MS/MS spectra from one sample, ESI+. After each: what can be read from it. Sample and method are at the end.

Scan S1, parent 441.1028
79.018 [10] 107.050 [14] 127.039 [13] 143.034 [17] 147.044 [10] 151.039 [10] 153.018 [144](C7H5O4+) 179.034 [34] 193.050 [999](C10H9O4+) 194.053 [22] 271.060 [36]
Best ion formula, uncertain: C19H21O12+. Energy setting: 27.5.

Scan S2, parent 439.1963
55.055 [39] 67.055 [53](C5H7+) 69.034 [56](C4H5O+) 69.071 [29] 70.946 [42] 79.055 [79](C6H7+) 81.034 [36] 81.071 [82](C6H9+) 85.029 [44](C4H5O2+) 91.055 [98](C7H7+) 93.070 [64](C7H9+) 95.050 [57](C6H7O+) 105.070 [120](C8H9+) 107.049 [30] 107.086 [208](C8H11+) 109.065 [37] 109.102 [86](C8H13+) 119.086 [51](C9H11+) 121.065 [34] 121.101 [118](C9H13+) 122.073 [66] 123.044 [40](C7H7O2+) 123.081 [38] 127.039 [47](C6H7O3+) 131.085 [43](C10H11+) 133.101 [999](C10H13+) 134.104 [29] 135.081 [85](C9H11O+) 137.096 [521](C9H13O+) 145.101 [30] 147.117 [29] 149.096 [92](C10H13O+) 149.133 [80](C11H17+) 165.091 [31] 173.133 [60](C13H17+) 191.143 [335](C13H19O+)
Ion formula C22H31O9+; adduct and structure open. Energy setting: 27.5.

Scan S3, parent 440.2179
55.019 [28] 69.071 [23] 85.065 [14] 99.081 [10] 140.071 [23] 148.076 [34] 168.066 [29] 199.087 [36] 225.102 [37] 226.086 [16] 227.082 [17] 227.118 [26] 243.114 [14] 255.113 [148](C15H15N2O2+) 269.129 [42](C16H17N2O2+) 297.123 [57](C17H17N2O3+) 315.134 [999](C17H19N2O4+) 316.137 [22]
Best ion formula, uncertain: C24H30N3O5+. Energy setting: 27.5.

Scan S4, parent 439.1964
55.055 [36] 67.055 [98](C5H7+) 69.034 [69](C4H5O+) 69.071 [49](C5H9+) 79.055 [78](C6H7+) 81.071 [152](C6H9+) 83.050 [47](C5H7O+) 85.029 [44](C4H5O2+) 91.055 [100](C7H7+) 93.070 [120](C7H9+) 95.050 [56](C6H7O+) 95.086 [157](C7H11+) 105.070 [140](C8H9+) 107.050 [36] 107.086 [258](C8H11+) 109.102 [157](C8H13+) 119.086 [130](C9H11+) 121.101 [162](C9H13+) 122.073 [46] 131.086 [43](C10H11+) 133.101 [999](C10H13+) 135.081 [55](C9H11O+) 135.117 [58](C10H15+) 137.096 [448](C9H13O+) 145.101 [67](C11H13+) 147.117 [74](C11H15+) 149.096 [85](C10H13O+) 149.133 [104](C11H17+) 159.117 [70](C12H15+) 161.133 [51](C12H17+) 163.148 [41](C12H19+) 173.132 [90](C13H17+) 191.143 [313](C13H19O+) 201.164 [50](C15H21+) 287.056 [73] 421.348 [52]
Ion formula C22H31O9+; adduct and structure open. Energy setting: 27.5.

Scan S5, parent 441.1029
69.034 [13] 81.034 [11] 85.029 [19] 97.029 [14] 109.029 [12] 127.039 [29] 133.028 [134](C8H5O2+) 137.060 [36] 139.039 [38] 149.060 [13] 153.018 [116](C7H5O4+) 165.055 [13] 178.026 [83] 179.034 [16] 191.034 [11] 193.050 [999](C10H9O4+) 194.053 [20] 229.049 [16] 257.044 [10] 271.060 [24] 273.039 [12] 303.050 [417](C15H11O7+) 304.054 [14] 315.050 [32]
Ion C19H21O12+, likely [M+H]+ of C19H20O12; structure open. Energy setting: 27.5.

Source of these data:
Organism listed for the study: Indigofera bungeana
Instrument: Q Exactive
Dataset: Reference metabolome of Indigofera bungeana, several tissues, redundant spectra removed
